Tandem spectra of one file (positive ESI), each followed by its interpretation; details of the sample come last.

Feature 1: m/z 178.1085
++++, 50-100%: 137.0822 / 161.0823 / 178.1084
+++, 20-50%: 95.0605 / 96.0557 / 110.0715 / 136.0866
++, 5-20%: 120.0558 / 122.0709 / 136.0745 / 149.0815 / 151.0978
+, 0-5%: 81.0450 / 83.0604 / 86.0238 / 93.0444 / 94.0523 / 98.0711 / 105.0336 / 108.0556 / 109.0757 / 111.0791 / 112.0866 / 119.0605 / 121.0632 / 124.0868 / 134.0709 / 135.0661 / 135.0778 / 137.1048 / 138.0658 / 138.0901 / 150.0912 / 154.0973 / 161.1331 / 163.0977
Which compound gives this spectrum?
The ion is C8H12N5+. Confidence 1.00. It comes off at 8.0 min.
Peak assignments: m/z 178.1084 C8H12N5+ precursor | m/z 161.0823 C8H9N4+ (NH3 lost) | m/z 151.0978 C7H11N4+ (HCN lost) | m/z 149.0815 C7H9N4+ (CH3N lost) | m/z 137.0822 C6H9N4+ (C2H3N lost) | m/z 136.0866 C7H10N3+ (CH2N2 lost) | m/z 135.0661 C6H7N4+ (C2H5N lost) | m/z 122.0709 C6H8N3+ (C2H4N2 lost) | m/z 120.0558 C6H6N3+ (C2H6N2 lost) | m/z 110.0715 C5H8N3+ (C3H4N2 lost) | m/z 109.0757 C6H9N2+ (C2H3N3 lost) | m/z 96.0557 C4H6N3+ (C4H6N2 lost) | m/z 95.0605 C5H7N2+ (C3H5N3 lost)

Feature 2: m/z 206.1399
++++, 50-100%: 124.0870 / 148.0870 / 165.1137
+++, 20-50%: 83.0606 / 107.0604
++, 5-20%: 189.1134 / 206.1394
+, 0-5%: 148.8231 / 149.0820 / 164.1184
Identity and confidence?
The ion is C10H16N5+. Confidence 1.00. It comes off at 8.1 min.
Peak assignments: m/z 206.1394 C10H16N5+ precursor | m/z 189.1134 C10H13N4+ (NH3 lost) | m/z 165.1137 C8H13N4+ (C2H3N lost) | m/z 148.0870 C8H10N3+ (C2H6N2 lost) | m/z 124.0870 C6H10N3+ (C4H6N2 lost) | m/z 107.0604 C6H7N2+ (C4H9N3 lost) | m/z 83.0606 C4H7N2+

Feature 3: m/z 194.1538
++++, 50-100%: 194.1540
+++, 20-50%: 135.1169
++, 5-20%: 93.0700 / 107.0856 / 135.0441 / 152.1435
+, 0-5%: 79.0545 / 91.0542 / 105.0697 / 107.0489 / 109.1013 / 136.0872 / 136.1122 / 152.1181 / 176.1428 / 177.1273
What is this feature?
The ion is C12H20NO+. Confidence 0.98. It comes off at 8.1 min.
Peak assignments: m/z 194.1540 C12H20NO+ precursor | m/z 177.1273 C12H17O+ (NH3 lost) | m/z 152.1435 C10H18N+ (C2H2O lost) | m/z 136.1122 C9H14N+ (C3H6O lost) | m/z 135.1169 C10H15+ (C2H5NO lost) | m/z 109.1013 C8H13+ (C4H7NO lost) | m/z 107.0856 C8H11+ (C4H9NO lost) | m/z 93.0700 C7H9+

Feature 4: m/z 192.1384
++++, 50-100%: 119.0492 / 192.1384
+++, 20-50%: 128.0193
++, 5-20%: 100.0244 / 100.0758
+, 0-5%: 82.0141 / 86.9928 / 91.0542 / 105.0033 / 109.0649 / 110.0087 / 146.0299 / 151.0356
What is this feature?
The ion is C12H18NO+. Class: Benzene and substituted derivatives. Confidence 1.00. It comes off at 8.1 min.
Peak assignments: m/z 192.1384 C12H18NO+ precursor | m/z 119.0492 C8H7O+ (C4H11N lost) | m/z 100.0758 C5H10NO+ (C7H8 lost)

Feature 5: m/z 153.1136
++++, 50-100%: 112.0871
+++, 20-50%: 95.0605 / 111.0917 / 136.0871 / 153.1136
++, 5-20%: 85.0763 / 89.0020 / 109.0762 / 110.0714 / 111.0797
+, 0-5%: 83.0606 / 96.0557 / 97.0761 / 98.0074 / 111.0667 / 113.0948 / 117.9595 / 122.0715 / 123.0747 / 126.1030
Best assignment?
The ion is C7H13N4+. Confidence 1.00. It comes off at 8.0 min.
Peak assignments: m/z 153.1136 C7H13N4+ precursor | m/z 136.0871 C7H10N3+ (NH3 lost) | m/z 112.0871 C5H10N3+ (C2H3N lost) | m/z 111.0917 C6H11N2+ (CH2N2 lost) | m/z 110.0714 C5H8N3+ (C2H5N lost) | m/z 109.0762 C6H9N2+ (CH4N2 lost) | m/z 95.0605 C5H7N2+ (C2H6N2 lost) | m/z 85.0763 C4H9N2+ (C3H4N2 lost)

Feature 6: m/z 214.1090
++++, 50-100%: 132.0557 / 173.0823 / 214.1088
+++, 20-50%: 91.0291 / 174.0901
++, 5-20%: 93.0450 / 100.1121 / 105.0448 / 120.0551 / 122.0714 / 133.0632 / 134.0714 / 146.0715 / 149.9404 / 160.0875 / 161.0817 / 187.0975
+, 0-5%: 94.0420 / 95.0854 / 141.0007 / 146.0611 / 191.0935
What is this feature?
The ion is C11H12N5+. Confidence 1.00. It comes off at 7.9 min.
Peak assignments: m/z 214.1088 C11H12N5+ precursor | m/z 187.0975 C10H11N4+ (HCN lost) | m/z 174.0901 C9H10N4+• | m/z 173.0823 C9H9N4+ (C2H3N lost) | m/z 161.0817 C8H9N4+ (C3H3N lost) | m/z 160.0875 C9H10N3+ (C2H2N2 lost) | m/z 146.0715 C8H8N3+ (C3H4N2 lost) | m/z 134.0714 C7H8N3+ (C4H4N2 lost) | m/z 132.0557 C7H6N3+ (C4H6N2 lost) | m/z 122.0714 C6H8N3+ (C5H4N2 lost) | m/z 120.0551 C6H6N3+ (C5H6N2 lost) | m/z 105.0448 C6H5N2+ | m/z 93.0450 C5H5N2+ | m/z 91.0291 C5H3N2+

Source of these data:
Instrument: Q Exactive
Study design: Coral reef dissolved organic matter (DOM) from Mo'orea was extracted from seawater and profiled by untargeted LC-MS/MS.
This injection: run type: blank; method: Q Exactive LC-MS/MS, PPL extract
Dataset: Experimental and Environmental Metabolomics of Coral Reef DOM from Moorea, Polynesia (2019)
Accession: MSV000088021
